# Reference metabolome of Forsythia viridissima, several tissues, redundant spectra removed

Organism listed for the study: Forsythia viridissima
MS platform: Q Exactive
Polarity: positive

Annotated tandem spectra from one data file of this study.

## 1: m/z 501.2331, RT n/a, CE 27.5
67.055	4
83.050	6	C5H7O+
85.065	100	C5H9O+
93.070	5	C7H9+
97.065	9	C6H9O+
121.101	4	C9H13+
123.081	4	C8H11O+
127.039	4	C6H7O3+
137.060	5	C8H9O2+
139.112	12	C9H15O+
149.096	5	C10H13O+
167.107	36	C10H15O2+
181.050	20	C9H9O4+
347.170	4	C16H27O8+
Assignment: Best ion formula, uncertain: C24H37O11+.

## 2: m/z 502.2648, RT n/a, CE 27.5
59.050	15	C3H7O+
69.034	9	C4H5O+
81.071	6	C6H9+
105.070	5	C8H9+
107.086	18	C8H11+
121.102	10	C9H13+
133.101	100	C10H13+
135.081	9	C9H11O+
137.096	48	C9H13O+
149.133	10	C11H17+
173.133	6	C13H17+
191.143	93	C13H19O+
191.164	11
209.154	18	C13H21O2+
Assignment: Ion C24H40NO10+, likely [M+NH4]+ of C24H36O10; structure open.

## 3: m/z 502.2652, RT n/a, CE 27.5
81.071	37	C6H9+
85.029	37	C4H5O2+
91.055	31	C7H7+
93.070	33	C7H9+
105.070	49	C8H9+
107.086	32	C8H11+
117.070	25	C9H9+
119.086	36	C9H11+
127.039	32	C6H7O3+
131.086	41	C10H11+
145.101	76	C11H13+
159.117	56	C12H15+
201.164	100	C15H21+
219.174	35	C15H23O+
Assignment: Ion C24H40NO10+, likely [M+NH4]+ of C24H36O10; structure open.

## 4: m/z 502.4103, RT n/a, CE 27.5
55.055	10	C4H7+
57.034	14	C3H5O+
57.071	28	C4H9+
67.055	84	C5H7+
71.086	22	C5H11+
81.071	20	C6H9+
83.086	8	C6H11+
85.102	12	C6H13+
95.086	18	C7H11+
109.102	77	C8H13+
173.117	22	C9H17O3+
229.144	96	C12H21O4+
313.274	100	C19H37O3+
467.374	58	C28H51O5+
Assignment: Best ion formula, uncertain: C28H56NO6+.

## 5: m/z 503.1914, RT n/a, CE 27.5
85.029	16	C4H5O2+
122.037	8
137.060	100	C8H9O2+
161.060	11	C10H9O2+
163.075	8	C10H11O2+
175.076	39	C11H11O2+
199.075	13	C13H11O2+
203.086	8	C16H11+
231.081	9	C17H11O+
251.106	9	C17H15O2+
279.102	8	C18H15O3+
291.102	12	C19H15O3+
311.128	19	C19H19O4+
323.128	23	C20H19O4+
Assignment: Composition C26H31O10+; not identified further.

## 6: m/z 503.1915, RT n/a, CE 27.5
85.029	5	C4H5O2+
122.037	5
137.060	100	C8H9O2+
161.060	15	C10H9O2+
175.076	28	C11H11O2+
187.076	8	C12H11O2+
191.086	5	C15H11+
199.076	7	C13H11O2+
219.081	9	C16H11O+
251.107	14	C17H15O2+
279.102	12	C18H15O3+
291.102	9	C19H15O3+
311.128	30	C19H19O4+
323.128	16	C20H19O4+
Assignment: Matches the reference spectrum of Dehydrodiconiferyl alcohol 4-O-beta-D-glucopyranoside. Formula C26H32O11, ion [M+H-H2O]+, structure COc1cc(C2Oc3c(OC)cc(C=CCO)cc3C2CO)ccc1OC1OC(CO)C(O)C(O)C1O. A positional isomer or stereoisomer could give the same spectrum.

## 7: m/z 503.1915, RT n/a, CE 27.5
69.034	10	C4H5O+
85.029	15	C4H5O2+
122.037	8
133.101	14	C10H13+
137.060	100	C8H9O2+
161.060	12	C10H9O2+
175.076	34	C11H11O2+
191.143	10	C13H19O+
192.147	13
199.076	14	C13H11O2+
231.081	9	C17H11O+
291.102	11	C19H15O3+
311.128	17	C19H19O4+
323.128	24	C20H19O4+
Assignment: Composition C26H31O10+; not identified further.

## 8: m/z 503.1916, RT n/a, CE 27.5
85.029	5	C4H5O2+
122.036	5
137.060	100	C8H9O2+
161.060	13	C10H9O2+
175.076	24	C11H11O2+
187.076	9	C12H11O2+
191.086	8	C15H11+
199.075	7	C13H11O2+
219.080	10	C16H11O+
251.107	13	C17H15O2+
279.102	11	C18H15O3+
291.102	9	C19H15O3+
311.128	29	C19H19O4+
323.128	15	C20H19O4+
Assignment: Dehydrodiconiferyl alcohol 4-O-beta-D-glucopyranoside, C26H32O11, [M+H-H2O]+, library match (level 2). SMILES COc1cc(C2Oc3c(OC)cc(C=CCO)cc3C2CO)ccc1OC1OC(CO)C(O)C(O)C1O Regioisomers cannot be ruled out by MS2.

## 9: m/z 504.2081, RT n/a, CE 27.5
69.071	9	C5H9+
86.097	100	C5H12N+
91.055	4
109.029	3
119.050	5	C8H7O+
121.065	3
127.039	2
132.102	3
147.044	5	C9H7O2+
149.060	2
193.050	2
258.134	12	C12H20NO5+
276.144	8	C12H22NO6+
504.208	9	precursor
Assignment: Best ion formula, uncertain: C22H34NO12+.

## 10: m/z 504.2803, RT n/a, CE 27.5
67.055	34	C5H7+
81.071	45	C6H9+
85.029	27	C4H5O2+
93.070	71	C7H9+
95.086	61	C7H11+
105.070	56	C8H9+
107.086	51	C8H11+
109.102	100	C8H13+
119.086	46	C9H11+
121.101	30	C9H13+
133.101	28	C10H13+
135.117	48	C10H15+
147.117	61	C11H15+
203.180	98	C15H23+
Assignment: Ion C24H42NO10+, likely [M+NH4]+ of C24H38O10; structure open.

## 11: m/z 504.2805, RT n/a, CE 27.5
67.055	24	C5H7+
81.071	45	C6H9+
85.029	53	C4H5O2+
87.008	25	C3H3O3+
93.070	41	C7H9+
95.086	50	C7H11+
105.070	47	C8H9+
107.086	57	C8H11+
109.029	26	C6H5O2+
109.102	49	C8H13+
119.086	41	C9H11+
127.039	38	C6H7O3+
147.117	39	C11H15+
203.180	100	C15H23+
Assignment: Ion C24H42NO10+, likely [M+NH4]+ of C24H38O10; structure open.

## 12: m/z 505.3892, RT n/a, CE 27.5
57.071	35	C4H9+
67.055	31	C5H7+
71.086	26	C5H11+
79.055	14	C6H7+
81.034	76	C5H5O+
81.071	25	C6H9+
83.086	22	C6H11+
85.102	13	C6H13+
91.055	16	C7H7+
95.050	20	C6H7O+
95.086	25	C7H11+
109.102	14	C8H13+
193.123	41	C12H17O2+
505.391	100	precursor
Assignment: Composition C31H53O5+; not identified further.

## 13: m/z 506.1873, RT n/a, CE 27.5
69.034	2
85.029	10	C4H5O2+
91.055	6	C7H7+
97.029	3
119.049	18	C8H7O+
127.039	2
145.050	4
147.044	100	C9H7O2+
165.055	48	C9H9O3+
Assignment: Ion C21H32NO13+, likely [M+NH4]+ of C21H28O13; structure open.
Candidates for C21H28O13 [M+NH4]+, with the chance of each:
  O=C(C=Cc1ccc(OC2OC(CO)C(O)C(O)C2O)cc1)OC1OC(CO)C(O)C(O)C1O (in silico), p=0.20
  not listed, p=0.80

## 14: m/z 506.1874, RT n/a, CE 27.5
85.029	2
91.055	7	C7H7+
119.050	18	C8H7O+
147.044	100	C9H7O2+
165.055	5	C9H9O3+
309.096	4
Assignment: Ion C21H32NO13+, likely [M+NH4]+ of C21H28O13; structure open.
Candidates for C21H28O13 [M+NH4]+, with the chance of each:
  O=C(C=Cc1ccc(OC2OC(CO)C(O)C(O)C2O)cc1)OC1OC(CO)C(O)C(O)C1O (in silico), p=0.20
  not listed, p=0.80

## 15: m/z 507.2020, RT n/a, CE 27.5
91.055	16	C7H7+
119.050	11	C8H7O+
122.037	6
137.060	100	C8H9O2+
149.060	8	C9H9O2+
151.076	43	C9H11O2+
175.076	9	C11H11O2+
199.076	22	C13H11O2+
291.102	10	C19H15O3+
321.113	7	C20H17O4+
323.129	9	C20H19O4+
335.128	11	C21H19O4+
418.141	8
459.180	7	C28H27O6+
Assignment: Ion C29H31O8+, likely [M+H]+ of C29H30O8; structure open.

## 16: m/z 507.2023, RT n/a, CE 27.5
131.049	18	C9H7O+
137.060	100	C8H9O2+
151.076	14	C9H11O2+
161.060	17	C10H9O2+
163.076	12	C10H11O2+
175.076	25	C11H11O2+
187.075	11	C12H11O2+
221.060	12	C15H9O2+
225.091	11	C15H13O2+
253.086	14	C16H13O3+
285.112	37	C17H17O4+
337.143	9	C21H21O4+
365.139	10	C22H21O5+
489.191	12	C29H29O7+
Assignment: Ion C29H31O8+, likely [M+H]+ of C29H30O8; structure open.

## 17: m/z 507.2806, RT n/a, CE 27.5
79.055	8	C6H7+
83.050	7	C5H7O+
85.065	100	C5H9O+
97.065	7	C6H9O+
107.086	14	C8H11+
109.102	5	C8H13+
137.060	6	C8H9O2+
139.112	12	C9H15O+
143.107	8	C8H15O2+
163.039	6	C9H7O3+
164.071	7
167.107	42	C10H15O2+
329.160	5	C16H25O7+
347.171	13	C16H27O8+
Assignment: Best ion formula, uncertain: C24H43O11+.

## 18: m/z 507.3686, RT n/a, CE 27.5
55.055	29	C4H7+
67.055	100	C5H7+
79.055	33	C6H7+
81.071	72	C6H9+
91.055	27	C7H7+
93.071	42	C7H9+
95.086	43	C7H11+
107.086	26	C8H11+
109.102	67	C8H13+
229.144	40	C12H21O4+
261.221	24	C18H29O+
335.258	24	C21H35O3+
489.358	51	C30H49O5+
507.368	28	precursor
Assignment: Composition C30H51O6+; not identified further.

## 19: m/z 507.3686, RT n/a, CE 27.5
55.055	29	C4H7+
67.055	100	C5H7+
79.055	33	C6H7+
81.071	72	C6H9+
91.055	27	C7H7+
93.071	42	C7H9+
95.086	43	C7H11+
107.086	26	C8H11+
109.102	67	C8H13+
229.144	40	C12H21O4+
261.221	24	C18H29O+
335.258	24	C21H35O3+
489.358	51	C30H49O5+
507.368	28	precursor
Assignment: Composition C30H51O6+; not identified further.

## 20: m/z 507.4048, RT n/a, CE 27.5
57.071	28	C4H9+
67.055	35	C5H7+
69.071	15	C5H9+
71.086	21	C5H11+
79.055	20	C6H7+
81.071	50	C6H9+
83.086	13	C6H11+
91.055	11	C7H7+
93.071	24	C7H9+
95.086	24	C7H11+
107.086	14	C8H11+
109.102	11	C8H13+
149.133	20	C11H17+
507.405	100	precursor
Assignment: Best ion formula, uncertain: C31H55O5+.

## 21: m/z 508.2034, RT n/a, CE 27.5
69.034	5	C4H5O+
85.029	18	C4H5O2+
97.029	5	C5H5O2+
123.044	7	C7H7O2+
125.060	19	C7H9O2+
137.060	22	C8H9O2+
139.039	7	C7H7O3+
147.044	6	C9H7O2+
151.039	14	C8H7O3+
153.055	50	C8H9O3+
165.055	47	C9H9O3+
167.070	46	C9H11O3+
183.065	100	C9H11O4+
345.118	11	C15H21O9+
Assignment: Ion C21H34NO13+, likely [M+NH4]+ of C21H30O13; structure open.

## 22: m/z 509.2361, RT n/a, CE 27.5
67.055	3	C5H7+
79.055	2	C6H7+
81.071	4	C6H9+
93.071	3	C7H9+
95.086	3	C7H11+
107.086	2	C8H11+
109.102	2	C8H13+
137.059	3	C8H9O2+
287.038	2	C9H12NaO9+
289.053	7	C9H14NaO9+
447.235	5
465.246	22	C23H38NaO8+
491.226	27	C24H36NaO9+
509.236	100	precursor
Assignment: Ion C24H38NaO10+, likely [M+Na]+ of C24H38O10; structure open.

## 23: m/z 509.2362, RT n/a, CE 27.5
55.055	4
67.055	4	C5H7+
81.071	7	C6H9+
93.070	6	C7H9+
95.086	6	C7H11+
109.102	5	C8H13+
137.060	8	C8H9O2+
243.048	5	C8H12NaO7+
245.063	5	C8H14NaO7+
287.037	46	C9H12NaO9+
289.053	57	C9H14NaO9+
465.245	5
491.225	100	C24H36NaO9+
509.237	52	precursor
Assignment: Ion C24H38NaO10+, likely [M+Na]+ of C24H38O10; structure open.

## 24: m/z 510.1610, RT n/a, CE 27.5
55.019	6	C3H3O+
69.034	13	C4H5O+
81.034	14	C5H5O+
85.029	35	C4H5O2+
87.008	16	C3H3O3+
91.055	100	C7H7+
97.029	30	C5H5O2+
99.045	8	C5H7O2+
105.019	14	C3H5O4+
109.029	12	C6H5O2+
127.039	37	C6H7O3+
145.050	24	C6H9O4+
159.029	11	C6H7O5+
231.050	5	C9H11O7+
Assignment: Ion C23H28NO12+, likely [M+NH4]+ of C23H24O12; structure open.

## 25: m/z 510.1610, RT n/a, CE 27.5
65.039	2
69.034	5	C4H5O+
81.034	4	C5H5O+
85.029	12	C4H5O2+
87.008	4	C3H3O3+
91.055	100	C7H7+
97.029	9	C5H5O2+
99.044	3
105.019	5	C3H5O4+
109.029	5	C6H5O2+
127.039	10	C6H7O3+
145.050	6	C6H9O4+
159.029	4
167.034	4
Assignment: Ion C23H28NO12+, likely [M+NH4]+ of C23H24O12; structure open.

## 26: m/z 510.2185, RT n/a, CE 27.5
57.034	8	C3H5O+
69.034	5	C4H5O+
71.050	71	C4H7O+
83.050	6	C5H7O+
85.029	100	C4H5O2+
97.029	7	C5H5O2+
107.050	7	C7H7O+
129.055	42	C6H9O3+
135.044	8	C8H7O2+
137.060	7	C8H9O2+
145.049	5	C6H9O4+
147.065	20	C6H11O4+
153.055	19	C8H9O3+
177.055	10	C10H9O3+
Assignment: Ion C21H36NO13+, likely [M+NH4]+ of C21H32O13; structure open.
Candidates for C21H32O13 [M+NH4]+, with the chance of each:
  COC(COC1OC(COC2OC(C)C(O)C(O)C2O)C(O)C(O)C1O)c1ccc(O)c(O)c1, p=0.44
  not listed, p=0.56

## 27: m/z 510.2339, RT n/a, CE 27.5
69.034	14	C4H5O+
79.055	13	C6H7+
81.034	11	C5H5O+
85.029	9	C4H5O2+
91.055	13	C7H7+
93.070	78	C7H9+
97.029	8	C5H5O2+
107.086	16	C8H11+
119.086	23	C9H11+
121.101	100	C9H13+
149.096	36	C10H13O+
167.107	32	C10H15O2+
293.139	13	C16H21O5+
311.149	24	C16H23O6+
Assignment: Ion C25H36NO10+, likely [M+NH4]+ of C25H32O10; structure open.

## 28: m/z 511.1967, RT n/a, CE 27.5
79.055	6	C6H7+
81.070	7	C6H9+
105.070	7	C8H9+
137.060	100	C8H9O2+
151.039	16	C8H7O3+
161.060	13	C10H9O2+
169.050	13	C8H9O4+
175.075	27	C11H11O2+
187.075	9	C12H11O2+
257.081	7	C15H13O4+
289.107	15	C16H17O5+
299.127	6
327.123	13	C19H19O5+
511.192	7	precursor
Assignment: Best ion formula, uncertain: C28H31O9+.

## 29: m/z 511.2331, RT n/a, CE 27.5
91.055	7	C7H7+
122.037	9
131.049	6	C9H7O+
137.060	100	C8H9O2+
151.076	25	C9H11O2+
163.075	13	C10H11O2+
189.091	4	C12H13O2+
195.081	4	C14H11O+
203.107	6	C13H15O2+
227.107	5	C15H15O2+
253.086	4	C16H13O3+
255.102	6	C16H15O3+
285.113	11	C17H17O4+
287.128	12	C17H19O4+
Assignment: Best ion formula, uncertain: C29H35O8+.

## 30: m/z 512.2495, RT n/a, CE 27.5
55.055	12	C4H7+
67.055	19	C5H7+
81.071	100	C6H9+
93.071	11	C7H9+
95.086	22	C7H11+
97.102	13	C7H13+
123.117	89	C9H15+
127.039	19	C6H7O3+
147.044	14	C9H7O2+
151.112	20	C10H15O+
169.123	78	C10H17O2+
187.133	33	C10H19O3+
295.154	22	C16H23O5+
331.175	68	C16H27O7+
Assignment: Ion C25H38NO10+, likely [M+NH4]+ of C25H34O10; structure open.
